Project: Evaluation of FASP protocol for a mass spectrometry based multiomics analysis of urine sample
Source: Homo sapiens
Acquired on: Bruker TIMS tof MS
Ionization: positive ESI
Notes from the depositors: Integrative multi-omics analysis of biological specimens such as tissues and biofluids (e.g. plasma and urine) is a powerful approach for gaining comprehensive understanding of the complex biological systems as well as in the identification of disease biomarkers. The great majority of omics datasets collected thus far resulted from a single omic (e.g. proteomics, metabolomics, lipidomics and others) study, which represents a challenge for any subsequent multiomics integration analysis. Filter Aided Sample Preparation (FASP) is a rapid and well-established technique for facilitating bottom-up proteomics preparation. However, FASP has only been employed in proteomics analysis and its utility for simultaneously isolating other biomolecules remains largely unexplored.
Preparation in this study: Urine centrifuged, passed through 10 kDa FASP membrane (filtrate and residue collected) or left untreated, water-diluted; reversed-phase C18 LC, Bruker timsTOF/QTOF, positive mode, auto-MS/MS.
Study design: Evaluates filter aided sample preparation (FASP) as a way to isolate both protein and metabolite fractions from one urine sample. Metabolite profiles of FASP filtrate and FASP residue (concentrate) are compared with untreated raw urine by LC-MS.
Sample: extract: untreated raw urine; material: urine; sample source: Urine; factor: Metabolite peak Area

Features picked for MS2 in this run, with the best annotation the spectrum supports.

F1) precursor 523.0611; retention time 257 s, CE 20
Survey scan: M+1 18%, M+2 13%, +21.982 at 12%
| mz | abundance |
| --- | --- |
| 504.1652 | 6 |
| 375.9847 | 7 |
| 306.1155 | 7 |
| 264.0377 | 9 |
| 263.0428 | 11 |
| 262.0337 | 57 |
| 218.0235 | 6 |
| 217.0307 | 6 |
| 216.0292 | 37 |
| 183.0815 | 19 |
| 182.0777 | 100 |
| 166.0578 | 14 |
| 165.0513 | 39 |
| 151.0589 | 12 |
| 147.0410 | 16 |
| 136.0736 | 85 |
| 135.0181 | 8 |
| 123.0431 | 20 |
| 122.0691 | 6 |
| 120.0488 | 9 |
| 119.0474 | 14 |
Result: Ion formula C18H23N2O12S2+; adduct and structure open.
Peak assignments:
m/z 119.0474 C8H7O+
m/z 120.0488 C4H10NOS+
m/z 123.0431 C7H7O2+
m/z 136.0736 C8H10NO+
m/z 147.0410 C4H7N2O4+

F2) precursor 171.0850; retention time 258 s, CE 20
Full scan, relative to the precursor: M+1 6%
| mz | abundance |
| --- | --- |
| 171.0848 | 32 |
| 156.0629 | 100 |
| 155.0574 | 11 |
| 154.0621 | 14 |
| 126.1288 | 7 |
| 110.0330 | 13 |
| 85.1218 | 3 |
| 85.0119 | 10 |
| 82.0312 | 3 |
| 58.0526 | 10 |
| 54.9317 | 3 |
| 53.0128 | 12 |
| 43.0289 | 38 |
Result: Ion formula C6H11N4O2+; adduct and structure open.
Peak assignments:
m/z 53.0128 C2HN2+
m/z 110.0330 C4H4N3O+ (loss of C2H7NO)
m/z 154.0621 C6H8N3O2+ (loss of NH3)
m/z 155.0574 C5H7N4O2+ (loss of CH4)
m/z 171.0848 precursor

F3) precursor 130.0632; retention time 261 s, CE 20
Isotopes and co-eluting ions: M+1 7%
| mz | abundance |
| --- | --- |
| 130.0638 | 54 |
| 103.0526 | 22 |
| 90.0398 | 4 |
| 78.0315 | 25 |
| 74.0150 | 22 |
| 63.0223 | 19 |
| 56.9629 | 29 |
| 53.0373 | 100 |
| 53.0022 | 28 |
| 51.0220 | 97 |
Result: Ion formula C9H8N+; adduct and structure open.
Peak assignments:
m/z 51.0220 C4H3+ (loss of C5H5N)
m/z 53.0373 C4H5+ (loss of C5H3N)
m/z 63.0223 C5H3+ (loss of C4H5N)
m/z 103.0526 C8H7+ (loss of HCN)
m/z 130.0638 precursor

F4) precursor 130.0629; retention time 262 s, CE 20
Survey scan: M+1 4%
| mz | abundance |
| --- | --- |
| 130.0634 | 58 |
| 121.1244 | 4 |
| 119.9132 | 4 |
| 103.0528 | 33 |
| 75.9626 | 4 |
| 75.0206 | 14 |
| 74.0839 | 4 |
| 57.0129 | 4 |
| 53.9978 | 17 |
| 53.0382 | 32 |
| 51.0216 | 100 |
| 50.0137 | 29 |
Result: Ion formula C9H8N+; adduct and structure open.
Peak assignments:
m/z 51.0216 C4H3+ (loss of C5H5N)
m/z 53.0382 C4H5+ (loss of C5H3N)
m/z 103.0528 C8H7+ (loss of HCN)
m/z 130.0634 precursor

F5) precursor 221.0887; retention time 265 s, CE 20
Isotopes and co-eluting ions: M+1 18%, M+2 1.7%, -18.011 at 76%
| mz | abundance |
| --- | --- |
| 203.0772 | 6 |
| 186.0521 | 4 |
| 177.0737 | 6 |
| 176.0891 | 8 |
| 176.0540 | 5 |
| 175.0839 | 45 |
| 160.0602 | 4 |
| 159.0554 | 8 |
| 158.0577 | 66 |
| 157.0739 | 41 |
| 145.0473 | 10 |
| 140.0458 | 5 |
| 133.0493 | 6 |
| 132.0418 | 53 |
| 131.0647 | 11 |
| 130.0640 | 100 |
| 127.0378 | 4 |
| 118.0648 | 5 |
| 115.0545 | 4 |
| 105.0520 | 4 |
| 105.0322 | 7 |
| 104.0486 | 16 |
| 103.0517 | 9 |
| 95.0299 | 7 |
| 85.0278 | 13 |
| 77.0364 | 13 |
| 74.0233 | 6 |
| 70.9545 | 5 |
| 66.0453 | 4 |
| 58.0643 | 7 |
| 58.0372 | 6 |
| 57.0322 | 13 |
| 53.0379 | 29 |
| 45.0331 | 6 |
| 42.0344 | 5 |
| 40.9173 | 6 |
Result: C11H13N2O3+; most likely C11H12N2O3 as [M+H]+. No structure assigned.
Peak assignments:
m/z 42.0344 C2H4N+
m/z 45.0331 C2H5O+
m/z 53.0379 C4H5+
m/z 57.0322 C3H5O+
m/z 58.0643 C3H8N+
m/z 74.0233 C2H4NO2+
m/z 77.0364 C6H5+
m/z 85.0278 C4H5O2+
m/z 104.0486 C7H6N+
m/z 105.0322 C7H5O+
m/z 118.0648 C8H8N+
m/z 130.0640 C9H8N+ (loss of C2H5NO3)
m/z 157.0739 C10H9N2+ (loss of CH2O2 + H2O)
m/z 158.0577 C10H8NO+ (loss of CH5NO2)
m/z 159.0554 C9H7N2O+ (loss of C2H6O2)
m/z 175.0839 C10H11N2O+ (loss of CH2O2)
m/z 186.0521 C11H8NO2+ (loss of H2O + NH3)
Chance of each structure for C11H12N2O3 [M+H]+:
Oxindolylalanine, NC(CC1C(=O)Nc2ccccc21)C(=O)O: 39%
2-amino-3-(3-hydroxyindol-3-yl)propanoic acid, NC(CC1(O)C=Nc2ccccc21)C(=O)O: 5%
2-(3-amino-2-oxo-3,4-dihydro-1H-quinolin-4-yl)acetic acid, NC1C(=O)Nc2ccccc2C1CC(=O)O: 4%
NC1CC2(O)C(O)c3ccccc3N2C1=O (in silico): 3%
other: 49%

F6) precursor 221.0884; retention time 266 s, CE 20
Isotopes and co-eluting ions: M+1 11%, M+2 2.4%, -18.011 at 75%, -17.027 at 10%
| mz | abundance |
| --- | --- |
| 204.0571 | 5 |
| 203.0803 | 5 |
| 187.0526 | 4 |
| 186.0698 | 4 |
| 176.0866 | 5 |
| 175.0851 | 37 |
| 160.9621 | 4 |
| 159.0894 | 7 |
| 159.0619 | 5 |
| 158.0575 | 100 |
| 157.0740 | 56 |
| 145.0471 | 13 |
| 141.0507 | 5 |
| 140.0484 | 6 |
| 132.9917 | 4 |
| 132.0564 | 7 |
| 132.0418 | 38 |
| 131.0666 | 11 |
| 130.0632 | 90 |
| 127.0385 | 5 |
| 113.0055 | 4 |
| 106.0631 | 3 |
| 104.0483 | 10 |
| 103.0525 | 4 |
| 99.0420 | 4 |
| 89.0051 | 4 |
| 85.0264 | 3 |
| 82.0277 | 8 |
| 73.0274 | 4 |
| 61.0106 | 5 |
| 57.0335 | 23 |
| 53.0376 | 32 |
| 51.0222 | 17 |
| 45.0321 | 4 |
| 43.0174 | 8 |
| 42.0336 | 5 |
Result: C11H13N2O3+; most likely C11H12N2O3 as [M+H]+. No structure assigned. Class: Indoles and derivatives.
Peak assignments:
m/z 42.0336 C2H4N+
m/z 43.0174 C2H3O+
m/z 51.0222 C4H3+
m/z 53.0376 C4H5+
m/z 57.0335 C3H5O+
m/z 82.0277 C4H4NO+
m/z 99.0420 C5H7O2+
m/z 103.0525 C8H7+
m/z 104.0483 C7H6N+
m/z 127.0385 C6H7O3+ (loss of C5H6N2)
m/z 130.0632 C9H8N+ (loss of C2H5NO3)
m/z 132.0418 C8H6NO+ (loss of C3H7NO2)
m/z 140.0484 C10H6N+ (loss of CH7NO3)
m/z 157.0740 C10H9N2+ (loss of CH2O2 + H2O)
m/z 158.0575 C10H8NO+ (loss of CH5NO2)
m/z 159.0894 C10H11N2+ (loss of CH2O3)
m/z 175.0851 C10H11N2O+ (loss of CH2O2)
m/z 203.0803 C11H11N2O2+ (loss of H2O)
Chance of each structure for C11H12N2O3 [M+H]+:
Oxindolylalanine, NC(CC1C(=O)Nc2ccccc21)C(=O)O: 39%
2-amino-3-(3-hydroxyindol-3-yl)propanoic acid, NC(CC1(O)C=Nc2ccccc21)C(=O)O: 5%
2-(3-amino-2-oxo-3,4-dihydro-1H-quinolin-4-yl)acetic acid, NC1C(=O)Nc2ccccc2C1CC(=O)O: 4%
NC1CC2(O)C(O)c3ccccc3N2C1=O (in silico): 3%
other: 49%

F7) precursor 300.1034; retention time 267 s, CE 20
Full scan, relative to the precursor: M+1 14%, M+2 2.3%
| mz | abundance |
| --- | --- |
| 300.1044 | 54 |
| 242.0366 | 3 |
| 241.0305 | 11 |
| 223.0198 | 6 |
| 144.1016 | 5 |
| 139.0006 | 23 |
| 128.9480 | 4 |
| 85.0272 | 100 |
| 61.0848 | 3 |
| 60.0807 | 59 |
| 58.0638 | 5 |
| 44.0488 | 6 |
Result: C13H18NO7+; most likely C13H17NO7 as [M+H]+. No structure assigned.
Peak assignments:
m/z 44.0488 C2H6N+
m/z 58.0638 C3H8N+
m/z 60.0807 C3H10N+
m/z 85.0272 C4H5O2+
m/z 144.1016 C7H14NO2+
m/z 241.0305 C10H9O7+ (loss of C3H9N)
m/z 300.1044 precursor
Chance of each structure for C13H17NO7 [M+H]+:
C[N+](C)(C)CC(CC(=O)[O-])OC(=O)c1ccc(C(=O)O)o1 (in silico): 20%
other: 80%

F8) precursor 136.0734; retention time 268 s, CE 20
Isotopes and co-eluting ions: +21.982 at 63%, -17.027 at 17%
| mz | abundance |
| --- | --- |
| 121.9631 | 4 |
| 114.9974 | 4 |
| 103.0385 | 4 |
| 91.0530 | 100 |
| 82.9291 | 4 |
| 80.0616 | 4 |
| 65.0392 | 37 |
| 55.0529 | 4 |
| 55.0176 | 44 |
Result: Ion formula C8H10NO+; adduct and structure open.
Peak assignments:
m/z 55.0176 C3H3O+ (loss of C5H7N)
m/z 55.0529 C4H7+ (loss of C4H3NO)
m/z 65.0392 C5H5+ (loss of C3H5NO)
m/z 91.0530 C7H7+ (loss of CH3NO)

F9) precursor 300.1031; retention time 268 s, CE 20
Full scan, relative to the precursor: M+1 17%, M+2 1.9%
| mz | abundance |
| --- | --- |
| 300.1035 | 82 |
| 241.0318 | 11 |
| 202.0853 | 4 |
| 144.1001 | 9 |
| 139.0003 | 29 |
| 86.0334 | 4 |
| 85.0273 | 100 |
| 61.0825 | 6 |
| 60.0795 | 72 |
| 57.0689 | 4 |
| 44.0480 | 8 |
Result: C13H18NO7+; most likely C13H17NO7 as [M+H]+. No structure assigned. Class: Furans.
Peak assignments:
m/z 44.0480 C2H6N+
m/z 60.0795 C3H10N+
m/z 85.0273 C4H5O2+
m/z 144.1001 C7H14NO2+
m/z 202.0853 C12H12NO2+ (loss of CH6O5)
m/z 241.0318 C10H9O7+ (loss of C3H9N)
m/z 300.1035 precursor
Chance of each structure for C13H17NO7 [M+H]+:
C[N+](C)(C)CC(CC(=O)[O-])OC(=O)c1ccc(C(=O)O)o1 (in silico): 20%
other: 80%

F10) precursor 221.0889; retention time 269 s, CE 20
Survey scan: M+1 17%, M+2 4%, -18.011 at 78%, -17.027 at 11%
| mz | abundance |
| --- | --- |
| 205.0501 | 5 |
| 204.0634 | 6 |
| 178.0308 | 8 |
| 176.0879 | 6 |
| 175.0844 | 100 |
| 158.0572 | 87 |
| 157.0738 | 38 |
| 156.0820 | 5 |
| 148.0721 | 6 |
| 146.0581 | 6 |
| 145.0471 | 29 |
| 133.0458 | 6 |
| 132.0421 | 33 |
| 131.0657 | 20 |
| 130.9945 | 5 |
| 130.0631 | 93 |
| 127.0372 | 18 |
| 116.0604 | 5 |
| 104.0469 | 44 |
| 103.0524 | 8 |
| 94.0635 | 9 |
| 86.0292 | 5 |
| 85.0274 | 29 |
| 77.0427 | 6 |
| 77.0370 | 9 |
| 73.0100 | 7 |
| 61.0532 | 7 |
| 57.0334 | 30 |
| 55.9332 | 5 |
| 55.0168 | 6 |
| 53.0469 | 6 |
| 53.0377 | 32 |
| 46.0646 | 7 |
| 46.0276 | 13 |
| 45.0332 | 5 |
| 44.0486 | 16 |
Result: C11H13N2O3+; most likely C11H12N2O3 as [M+H]+. No structure assigned.
Peak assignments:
m/z 44.0486 C2H6N+
m/z 45.0332 C2H5O+
m/z 46.0276 CH4NO+
m/z 46.0646 C2H8N+
m/z 53.0377 C4H5+
m/z 55.0168 C3H3O+
m/z 57.0334 C3H5O+
m/z 77.0370 C6H5+
m/z 85.0274 C4H5O2+
m/z 94.0635 C6H8N+
m/z 103.0524 C8H7+
m/z 127.0372 C6H7O3+ (loss of C5H6N2)
m/z 130.0631 C9H8N+ (loss of C2H5NO3)
m/z 132.0421 C8H6NO+ (loss of C3H7NO2)
m/z 146.0581 C9H8NO+ (loss of C2H5NO2)
m/z 157.0738 C10H9N2+ (loss of CH2O2 + H2O)
m/z 175.0844 C10H11N2O+ (loss of CH2O2)
m/z 204.0634 C11H10NO3+ (loss of NH3)
Chance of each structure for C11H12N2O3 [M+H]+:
Oxindolylalanine, NC(CC1C(=O)Nc2ccccc21)C(=O)O: 39%
2-amino-3-(3-hydroxyindol-3-yl)propanoic acid, NC(CC1(O)C=Nc2ccccc21)C(=O)O: 5%
2-(3-amino-2-oxo-3,4-dihydro-1H-quinolin-4-yl)acetic acid, NC1C(=O)Nc2ccccc2C1CC(=O)O: 4%
NC1CC2(O)C(O)c3ccccc3N2C1=O (in silico): 3%
other: 49%

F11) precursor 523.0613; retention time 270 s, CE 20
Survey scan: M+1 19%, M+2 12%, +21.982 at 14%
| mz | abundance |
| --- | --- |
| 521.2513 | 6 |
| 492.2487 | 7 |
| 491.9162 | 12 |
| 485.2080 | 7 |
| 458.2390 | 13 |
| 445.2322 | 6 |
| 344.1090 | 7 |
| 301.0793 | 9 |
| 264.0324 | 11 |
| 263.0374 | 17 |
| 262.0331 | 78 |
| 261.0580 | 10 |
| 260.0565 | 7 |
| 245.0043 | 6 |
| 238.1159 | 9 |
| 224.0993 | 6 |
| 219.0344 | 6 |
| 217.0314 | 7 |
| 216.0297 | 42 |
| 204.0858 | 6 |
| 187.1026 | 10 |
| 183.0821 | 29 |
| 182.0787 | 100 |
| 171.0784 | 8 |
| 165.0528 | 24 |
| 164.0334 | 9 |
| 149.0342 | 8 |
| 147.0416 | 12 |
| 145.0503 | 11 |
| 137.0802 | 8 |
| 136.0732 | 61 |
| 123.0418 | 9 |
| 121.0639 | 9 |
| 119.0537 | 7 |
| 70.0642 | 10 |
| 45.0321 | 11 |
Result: Ion formula C18H23N2O12S2+; adduct and structure open.
Peak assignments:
m/z 45.0321 C2H5O+
m/z 70.0642 C4H8N+
m/z 119.0537 C5H11OS+
m/z 121.0639 C8H9O+
m/z 123.0418 C7H7O2+
m/z 136.0732 C8H10NO+
m/z 137.0802 C5H13O4+
m/z 145.0503 C6H9O4+
m/z 147.0416 C9H7O2+
m/z 149.0342 C7H5N2O2+
m/z 164.0334 C8H6NO3+
m/z 165.0528 C9H9O3+
m/z 171.0784 C12H11O+
m/z 182.0787 C9H12NO3+
m/z 219.0344 C4H11O10+

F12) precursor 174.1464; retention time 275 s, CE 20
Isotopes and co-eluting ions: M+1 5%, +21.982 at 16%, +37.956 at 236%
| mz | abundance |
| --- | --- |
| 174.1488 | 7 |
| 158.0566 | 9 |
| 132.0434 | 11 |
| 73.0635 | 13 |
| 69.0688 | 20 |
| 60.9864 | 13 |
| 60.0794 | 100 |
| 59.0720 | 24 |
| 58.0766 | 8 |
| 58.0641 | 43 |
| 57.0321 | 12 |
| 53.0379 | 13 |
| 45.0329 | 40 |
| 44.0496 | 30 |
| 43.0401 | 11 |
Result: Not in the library, but it fragments like Valine betaine (CC(C)C(C(=O)[O-])[N+](C)(C)C) offset by +14.0157 = +CH2. Likely C9H19NO2, observed as [M+H]+. Treat the relationship as a lead only.
Peak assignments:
m/z 44.0496 C2H6N+
m/z 45.0329 C2H5O+
m/z 53.0379 C4H5+
m/z 57.0321 C3H5O+
m/z 58.0641 C3H8N+
m/z 60.0794 C3H10N+
m/z 69.0688 C5H9+
m/z 73.0635 C4H9O+
m/z 174.1488 precursor
